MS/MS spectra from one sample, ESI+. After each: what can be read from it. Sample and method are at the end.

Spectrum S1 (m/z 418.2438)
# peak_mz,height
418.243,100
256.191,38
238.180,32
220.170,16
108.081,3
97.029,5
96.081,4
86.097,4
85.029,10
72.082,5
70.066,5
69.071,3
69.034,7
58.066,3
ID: C20H36NO8+; most likely C20H35NO8 as [M+H]+. No structure assigned. (p = 0.94). CE 27.5.
Peak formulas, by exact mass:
58.066 C3H8N+
69.034 C4H5O+
69.071 C5H9+
70.066 C4H8N+
72.082 C4H10N+
85.029 C4H5O2+
86.097 C5H12N+
96.081 C6H10N+
97.029 C5H5O2+
108.081 C7H10N+
220.170 C14H22NO+
238.180 C14H24NO2+
256.191 C14H26NO3+
418.243 C20H36NO8+ (precursor)

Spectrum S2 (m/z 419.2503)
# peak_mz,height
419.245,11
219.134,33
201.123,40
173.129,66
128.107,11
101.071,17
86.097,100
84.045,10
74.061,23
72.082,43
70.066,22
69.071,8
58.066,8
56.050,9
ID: C18H35N4O7+; most likely C18H34N4O7 as [M+H]+. No structure assigned. (p = 0.94). CE 27.5.
Peak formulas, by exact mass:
56.050 C3H6N+
58.066 C3H8N+
69.071 C5H9+
70.066 C4H8N+
72.082 C4H10N+
74.061 C3H8NO+
84.045 C4H6NO+
86.097 C5H12N+
101.071 C4H9N2O+
128.107 C7H14NO+
173.129 C8H17N2O2+
201.123 C9H17N2O3+
219.134 C9H19N2O4+

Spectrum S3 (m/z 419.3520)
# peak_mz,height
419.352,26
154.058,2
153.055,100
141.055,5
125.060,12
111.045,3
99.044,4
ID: C27H47O3+; most likely C27H46O3 as [M+H]+. No structure assigned. (p = 0.91). CE 27.5.
Possible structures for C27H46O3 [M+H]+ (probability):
CCCCCCCCCCCCCCCCCCCCC1=CC(=O)C=C(OC)C1=O (in silico), p=8%
COc1c(O)cc(O)cc1CCC(C)CCCC(C)CCCC(C)CCC=C(C)C, p=4%
not listed, p=88%
Peak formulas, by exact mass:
99.044 C5H7O2+
125.060 C7H9O2+
141.055 C7H9O3+
153.055 C8H9O3+
419.352 C27H47O3+ (precursor)

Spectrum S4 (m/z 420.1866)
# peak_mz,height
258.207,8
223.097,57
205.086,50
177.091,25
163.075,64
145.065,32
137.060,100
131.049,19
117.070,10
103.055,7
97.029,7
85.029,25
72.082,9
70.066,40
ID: Ion formula C18H30NO10+; adduct and structure open. (p = 1.00). CE 27.5.
Peak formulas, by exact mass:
85.029 C4H5O2+
97.029 C5H5O2+
103.055 C8H7+
117.070 C9H9+
131.049 C9H7O+
137.060 C8H9O2+
145.065 C10H9O+
163.075 C10H11O2+
177.091 C11H13O2+
205.086 C12H13O3+
223.097 C12H15O4+
258.207 C14H28NO3+

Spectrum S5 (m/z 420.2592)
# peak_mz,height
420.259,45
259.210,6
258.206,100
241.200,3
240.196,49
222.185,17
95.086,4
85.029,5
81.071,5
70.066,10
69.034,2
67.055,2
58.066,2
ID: C20H38NO8+; most likely C20H37NO8 as [M+H]+. No structure assigned. (p = 0.93). CE 27.5.
Peak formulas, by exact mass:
70.066 C4H8N+
81.071 C6H9+
85.029 C4H5O2+
95.086 C7H11+
222.185 C14H24NO+
240.196 C14H26NO2+
258.206 C14H28NO3+
420.259 C20H38NO8+ (precursor)

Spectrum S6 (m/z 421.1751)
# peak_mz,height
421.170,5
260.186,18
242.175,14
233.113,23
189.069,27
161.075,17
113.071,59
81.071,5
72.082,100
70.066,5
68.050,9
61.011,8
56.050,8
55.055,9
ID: C16H29N4O7S+; most likely C16H28N4O7S as [M+H]+. No structure assigned. (p = 0.98). CE 27.5.
Possible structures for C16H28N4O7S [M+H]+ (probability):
CSCCC(NC(=O)CN)C(=O)NC(C(=O)NC(CC(=O)O)C(=O)O)C(C)C (in silico), p=16%
not listed, p=84%
Peak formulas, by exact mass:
55.055 C4H7+
56.050 C3H6N+
61.011 C2H5S+
68.050 C4H6N+
70.066 C4H8N+
72.082 C4H10N+
81.071 C6H9+
113.071 C5H9N2O+
161.075 C6H13N2OS+
233.113 C9H17N2O5+
242.175 C13H24NO3+
260.186 C13H26NO4+

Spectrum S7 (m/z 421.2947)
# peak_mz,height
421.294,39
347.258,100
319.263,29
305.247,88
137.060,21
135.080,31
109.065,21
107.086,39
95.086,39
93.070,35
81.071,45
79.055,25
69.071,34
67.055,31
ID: Ion formula C25H41O5+; adduct and structure open. (p = 0.98). CE 27.5.
Peak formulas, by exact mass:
67.055 C5H7+
69.071 C5H9+
79.055 C6H7+
81.071 C6H9+
93.070 C7H9+
95.086 C7H11+
107.086 C8H11+
109.065 C7H9O+
135.080 C9H11O+
137.060 C8H9O2+
305.247 C20H33O2+
319.263 C21H35O2+
347.258 C22H35O3+
421.294 C25H41O5+ (precursor)

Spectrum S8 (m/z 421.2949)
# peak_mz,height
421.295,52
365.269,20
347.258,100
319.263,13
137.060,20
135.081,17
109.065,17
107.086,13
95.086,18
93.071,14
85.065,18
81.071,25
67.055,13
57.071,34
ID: Ion formula C25H41O5+; adduct and structure open. (p = 0.98). CE 27.5.
Peak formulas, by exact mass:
57.071 C4H9+
67.055 C5H7+
81.071 C6H9+
85.065 C5H9O+
93.071 C7H9+
95.086 C7H11+
107.086 C8H11+
109.065 C7H9O+
135.081 C9H11O+
137.060 C8H9O2+
319.263 C21H35O2+
347.258 C22H35O3+
365.269 C22H37O4+
421.295 C25H41O5+ (precursor)

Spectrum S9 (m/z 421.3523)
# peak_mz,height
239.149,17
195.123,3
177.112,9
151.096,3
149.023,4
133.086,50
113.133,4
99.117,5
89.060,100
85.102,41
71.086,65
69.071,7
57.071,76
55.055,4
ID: C23H49O6+; most likely C23H48O6 as [M+H]+. No structure assigned. (p = 0.97). CE 27.5.
Possible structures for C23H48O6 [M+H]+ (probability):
2-[2-[2-[2-(2-tridecoxyethoxy)ethoxy]ethoxy]ethoxy]ethanol, CCCCCCCCCCCCCOCCOCCOCCOCCOCCO, p=48%
not listed, p=52%
Peak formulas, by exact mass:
55.055 C4H7+
57.071 C4H9+
69.071 C5H9+
71.086 C5H11+
85.102 C6H13+
99.117 C7H15+
239.149 C10H23O6+

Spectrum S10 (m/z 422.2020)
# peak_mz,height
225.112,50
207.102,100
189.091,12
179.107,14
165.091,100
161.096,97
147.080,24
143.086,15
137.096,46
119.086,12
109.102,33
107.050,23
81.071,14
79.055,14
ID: C18H32NO10+; most likely C18H28O10 as [M+NH4]+. No structure assigned. (p = 0.98). CE 27.5.
Possible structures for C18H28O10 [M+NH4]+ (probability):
CC(=CC=CCC(C)C(O)CC(=O)O)C(=O)OC1OC(CO)C(O)C(O)C1O, p=6%
CC(=CC=CCC(C)C(CC(=O)O)OC1OC(CO)C(O)C(O)C1O)C(=O)O, p=4%
not listed, p=90%
Peak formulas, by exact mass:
79.055 C6H7+
81.071 C6H9+
107.050 C7H7O+
109.102 C8H13+
119.086 C9H11+
137.096 C9H13O+
143.086 C11H11+
147.080 C10H11O+
161.096 C11H13O+
165.091 C10H13O2+
179.107 C11H15O2+
189.091 C12H13O2+
207.102 C12H15O3+
225.112 C12H17O4+

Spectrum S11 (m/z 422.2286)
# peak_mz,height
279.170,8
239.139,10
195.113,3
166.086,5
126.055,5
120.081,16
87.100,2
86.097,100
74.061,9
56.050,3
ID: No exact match. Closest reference: 2-[(2R)-2-[(2R)-2-formamido-4-(methylsulfanyl)butanamido]-4-methylpentanamido]-3-phenylpropanoic acid, CSCCC(NC=O)C(=O)NC(CC(C)C)C(=O)NC(Cc1ccccc1)C(=O)O ([M+H]+ 438.2057), shifted by -15.9772 (+O -S). That gives C21H31N3O6 ([M+H]+). Treat the relationship as a lead only. CE 27.5.
Peak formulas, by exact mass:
56.050 C3H6N+
86.097 C5H12N+
120.081 C8H10N+
166.086 C9H12NO2+
239.139 C12H19N2O3+
279.170 C15H23N2O3+

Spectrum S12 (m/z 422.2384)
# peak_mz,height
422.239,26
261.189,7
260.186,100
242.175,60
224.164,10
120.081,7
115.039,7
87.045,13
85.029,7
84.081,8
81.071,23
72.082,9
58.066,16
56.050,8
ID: Tentative composition C19H36NO9+. (p = 0.59). CE 27.5.
Peak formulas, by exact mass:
56.050 C3H6N+
58.066 C3H8N+
72.082 C4H10N+
81.071 C6H9+
84.081 C5H10N+
85.029 C4H5O2+
87.045 C4H7O2+
115.039 C5H7O3+
120.081 C8H10N+
224.164 C13H22NO2+
242.175 C13H24NO3+
260.186 C13H26NO4+
422.239 C19H36NO9+ (precursor)

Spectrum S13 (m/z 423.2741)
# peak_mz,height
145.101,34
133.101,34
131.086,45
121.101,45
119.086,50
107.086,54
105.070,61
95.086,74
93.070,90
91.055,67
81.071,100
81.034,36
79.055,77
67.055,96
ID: Ion formula C24H39O6+; adduct and structure open. (p = 0.99). CE 27.5.
Peak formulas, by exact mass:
67.055 C5H7+
79.055 C6H7+
81.034 C5H5O+
81.071 C6H9+
91.055 C7H7+
93.070 C7H9+
95.086 C7H11+
105.070 C8H9+
107.086 C8H11+
119.086 C9H11+
121.101 C9H13+
131.086 C10H11+
133.101 C10H13+
145.101 C11H13+

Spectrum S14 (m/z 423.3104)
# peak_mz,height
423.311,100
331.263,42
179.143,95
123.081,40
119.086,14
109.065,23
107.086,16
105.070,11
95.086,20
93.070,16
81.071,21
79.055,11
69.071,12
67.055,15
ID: C25H43O5+; most likely C25H42O5 as [M+H]+. No structure assigned. (p = 0.82). CE 27.5.
Possible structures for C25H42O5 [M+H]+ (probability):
CCCCCc1oc(C=CCCCCCCCCC(=O)OCC(O)CO)c(C)c1C (in silico), p=16%
not listed, p=84%
Peak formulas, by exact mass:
67.055 C5H7+
69.071 C5H9+
79.055 C6H7+
81.071 C6H9+
93.070 C7H9+
95.086 C7H11+
105.070 C8H9+
107.086 C8H11+
109.065 C7H9O+
119.086 C9H11+
123.081 C8H11O+
179.143 C12H19O+
331.263 C22H35O2+
423.311 C25H43O5+ (precursor)

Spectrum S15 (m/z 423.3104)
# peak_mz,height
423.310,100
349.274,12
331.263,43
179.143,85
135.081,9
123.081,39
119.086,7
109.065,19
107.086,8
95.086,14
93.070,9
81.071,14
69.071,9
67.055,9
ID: C25H43O5+; most likely C25H42O5 as [M+H]+. No structure assigned. (p = 0.83). CE 27.5.
Possible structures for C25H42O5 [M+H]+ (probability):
CCCCCc1oc(C=CCCCCCCCCC(=O)OCC(O)CO)c(C)c1C (in silico), p=16%
not listed, p=84%
Peak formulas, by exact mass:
67.055 C5H7+
69.071 C5H9+
81.071 C6H9+
93.070 C7H9+
95.086 C7H11+
107.086 C8H11+
109.065 C7H9O+
119.086 C9H11+
123.081 C8H11O+
135.081 C9H11O+
179.143 C12H19O+
331.263 C22H35O2+
349.274 C22H37O3+
423.310 C25H43O5+ (precursor)

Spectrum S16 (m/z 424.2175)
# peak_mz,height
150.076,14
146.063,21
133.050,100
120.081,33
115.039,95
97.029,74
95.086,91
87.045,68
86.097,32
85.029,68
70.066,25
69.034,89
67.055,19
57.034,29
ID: Ion formula C18H34NO10+; adduct and structure open. (p = 1.00). CE 27.5.
Peak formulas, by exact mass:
57.034 C3H5O+
67.055 C5H7+
69.034 C4H5O+
85.029 C4H5O2+
87.045 C4H7O2+
95.086 C7H11+
97.029 C5H5O2+
115.039 C5H7O3+
133.050 C5H9O4+
150.076 C5H12NO4+

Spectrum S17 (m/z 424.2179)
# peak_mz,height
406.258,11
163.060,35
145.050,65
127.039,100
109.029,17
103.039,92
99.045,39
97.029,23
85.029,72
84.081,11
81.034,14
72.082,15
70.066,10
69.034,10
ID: C18H34NO10+; most likely C18H30O10 as [M+NH4]+. No structure assigned. (p = 0.97). CE 27.5.
Possible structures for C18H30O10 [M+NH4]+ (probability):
CCC=CCCOC1OC(COC(=O)CC(C)(O)CC(=O)O)C(O)C(O)C1O (in silico), p=16%
not listed, p=84%
Peak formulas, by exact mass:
69.034 C4H5O+
81.034 C5H5O+
85.029 C4H5O2+
97.029 C5H5O2+
99.045 C5H7O2+
103.039 C4H7O3+
109.029 C6H5O2+
127.039 C6H7O3+
145.050 C6H9O4+
163.060 C6H11O5+

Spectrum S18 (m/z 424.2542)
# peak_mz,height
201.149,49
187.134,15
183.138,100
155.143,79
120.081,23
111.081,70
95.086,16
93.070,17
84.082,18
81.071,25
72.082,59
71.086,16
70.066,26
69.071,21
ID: Ion formula C19H38NO9+; adduct and structure open. (p = 0.92). CE 27.5.
Peak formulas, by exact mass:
69.071 C5H9+
71.086 C5H11+
81.071 C6H9+
93.070 C7H9+
95.086 C7H11+
111.081 C7H11O+
155.143 C10H19O+
183.138 C11H19O2+
187.134 C10H19O3+
201.149 C11H21O3+

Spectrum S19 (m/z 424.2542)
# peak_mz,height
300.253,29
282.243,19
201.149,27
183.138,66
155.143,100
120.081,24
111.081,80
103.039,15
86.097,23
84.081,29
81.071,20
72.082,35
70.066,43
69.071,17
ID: Ion formula C19H38NO9+; adduct and structure open. (p = 0.92). CE 27.5.
Peak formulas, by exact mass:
69.071 C5H9+
81.071 C6H9+
103.039 C4H7O3+
111.081 C7H11O+
155.143 C10H19O+
183.138 C11H19O2+
201.149 C11H21O3+
282.243 C17H32NO2+

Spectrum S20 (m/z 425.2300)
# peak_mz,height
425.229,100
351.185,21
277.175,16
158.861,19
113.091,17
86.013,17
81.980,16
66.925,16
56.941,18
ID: No annotation. CE 27.5.

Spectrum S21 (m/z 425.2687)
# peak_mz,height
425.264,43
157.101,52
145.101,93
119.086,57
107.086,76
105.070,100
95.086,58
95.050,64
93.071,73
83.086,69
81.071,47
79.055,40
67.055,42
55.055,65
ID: Level 4: C27H36O4 | [M+H]+. CE 27.5.
Peak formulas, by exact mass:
55.055 C4H7+
67.055 C5H7+
79.055 C6H7+
81.071 C6H9+
83.086 C6H11+
93.071 C7H9+
95.050 C6H7O+
95.086 C7H11+
105.070 C8H9+
107.086 C8H11+
119.086 C9H11+
145.101 C11H13+
157.101 C12H13+

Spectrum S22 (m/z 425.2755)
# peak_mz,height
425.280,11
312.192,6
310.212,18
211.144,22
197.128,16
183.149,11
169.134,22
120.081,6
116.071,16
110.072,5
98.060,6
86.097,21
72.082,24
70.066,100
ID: C21H37N4O5+; most likely C21H36N4O5 as [M+H]+. No structure assigned. (p = 0.99). CE 27.5.
Possible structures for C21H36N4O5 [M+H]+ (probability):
CC(C)CC(N)C(=O)N1CCCC1C(=O)NC(C(=O)N1CCCC1C(=O)O)C(C)C (in silico), p=11%
CCC(C)C(N)C(=O)N1CCCC1C(=O)NC(C(=O)N1CCCC1C(=O)O)C(C)C (in silico), p=3%
not listed, p=86%
Peak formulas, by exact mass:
70.066 C4H8N+
72.082 C4H10N+
86.097 C5H12N+
98.060 C5H8NO+
110.072 C5H8N3+
116.071 C5H10NO2+
120.081 C8H10N+
169.134 C9H17N2O+
183.149 C10H19N2O+
197.128 C10H17N2O2+
211.144 C11H19N2O2+
310.212 C16H28N3O3+
312.192 C15H26N3O4+
425.280 C21H37N4O5+ (precursor)

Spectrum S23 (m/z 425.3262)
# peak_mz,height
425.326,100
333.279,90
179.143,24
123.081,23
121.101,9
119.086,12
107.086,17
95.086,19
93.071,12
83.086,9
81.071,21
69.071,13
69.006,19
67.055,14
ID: C25H45O5+; most likely C25H44O5 as [M+H]+. No structure assigned. Class: Fatty Acyls. (p = 0.80). CE 27.5.
Possible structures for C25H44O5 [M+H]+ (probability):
CCCCCc1oc(CCCCCCCCCCC(=O)OCC(O)CO)c(C)c1C (in silico), p=8%
CCCCCc1oc(CCCCCCCCCCC(=O)OC(CO)CO)c(C)c1C (in silico), p=3%
not listed, p=89%
Peak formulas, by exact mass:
67.055 C5H7+
69.071 C5H9+
81.071 C6H9+
83.086 C6H11+
93.071 C7H9+
95.086 C7H11+
107.086 C8H11+
119.086 C9H11+
121.101 C9H13+
123.081 C8H11O+
179.143 C12H19O+
333.279 C22H37O2+
425.326 C25H45O5+ (precursor)

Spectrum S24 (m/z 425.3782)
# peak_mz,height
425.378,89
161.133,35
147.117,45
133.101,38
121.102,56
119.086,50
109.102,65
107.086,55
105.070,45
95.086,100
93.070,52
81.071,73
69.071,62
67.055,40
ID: Ion formula C30H49O+; adduct and structure open. (p = 1.00). CE 27.5.
Peak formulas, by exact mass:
67.055 C5H7+
69.071 C5H9+
81.071 C6H9+
93.070 C7H9+
95.086 C7H11+
105.070 C8H9+
107.086 C8H11+
109.102 C8H13+
119.086 C9H11+
121.102 C9H13+
133.101 C10H13+
147.117 C11H15+
161.133 C12H17+
425.378 C30H49O+ (precursor)

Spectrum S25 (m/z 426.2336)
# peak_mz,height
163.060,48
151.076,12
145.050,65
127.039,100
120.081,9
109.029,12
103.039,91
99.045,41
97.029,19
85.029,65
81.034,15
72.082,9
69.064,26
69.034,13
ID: C18H36NO10+; most likely C18H32O10 as [M+NH4]+. No structure assigned. (p = 0.98). CE 27.5.
Peak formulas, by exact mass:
69.034 C4H5O+
81.034 C5H5O+
85.029 C4H5O2+
97.029 C5H5O2+
99.045 C5H7O2+
103.039 C4H7O3+
109.029 C6H5O2+
127.039 C6H7O3+
145.050 C6H9O4+
151.076 C9H11O2+
163.060 C6H11O5+

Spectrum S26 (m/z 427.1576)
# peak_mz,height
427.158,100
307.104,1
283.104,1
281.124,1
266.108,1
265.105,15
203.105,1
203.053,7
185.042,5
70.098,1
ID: C18H28NaO10+; most likely C18H28O10 as [M+Na]+. No structure assigned. (p = 0.97). CE 27.5.
Possible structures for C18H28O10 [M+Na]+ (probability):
CC(=CC=CCC(C)C(CC(=O)O)OC1OC(CO)C(O)C(O)C1O)C(=O)O, p=9%
COc1cc(C(O)C(C)OC2OC(CO)C(O)C(O)C2O)cc(OC)c1OC, p=4%
not listed, p=87%
Peak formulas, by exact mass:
185.042 C6H10NaO5+
203.053 C6H12NaO6+
203.105 C11H16NaO2+
265.105 C12H18NaO5+
283.104 C10H19O9+
307.104 C12H19O9+
427.158 C18H28NaO10+ (precursor)

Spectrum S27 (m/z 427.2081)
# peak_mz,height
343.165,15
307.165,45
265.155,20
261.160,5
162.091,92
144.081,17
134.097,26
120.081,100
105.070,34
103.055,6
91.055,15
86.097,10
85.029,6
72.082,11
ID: C20H31N2O8+; most likely C20H30N2O8 as [M+H]+. No structure assigned. (p = 0.95). CE 27.5.
Peak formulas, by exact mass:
72.082 C4H10N+
85.029 C4H5O2+
86.097 C5H12N+
91.055 C7H7+
103.055 C8H7+
105.070 C8H9+
120.081 C8H10N+
134.097 C9H12N+
144.081 C10H10N+
162.091 C10H12NO+
261.160 C15H21N2O2+
265.155 C14H21N2O3+
307.165 C16H23N2O4+

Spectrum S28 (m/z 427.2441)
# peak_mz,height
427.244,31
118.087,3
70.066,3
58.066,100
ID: Not annotated. CE 27.5.

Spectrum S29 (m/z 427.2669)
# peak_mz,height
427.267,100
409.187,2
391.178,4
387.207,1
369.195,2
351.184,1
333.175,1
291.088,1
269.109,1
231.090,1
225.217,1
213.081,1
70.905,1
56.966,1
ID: Not annotated. CE 27.5.

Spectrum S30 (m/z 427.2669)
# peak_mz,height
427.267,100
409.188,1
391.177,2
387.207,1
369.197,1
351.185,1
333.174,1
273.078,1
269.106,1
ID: Unassigned. CE 27.5.
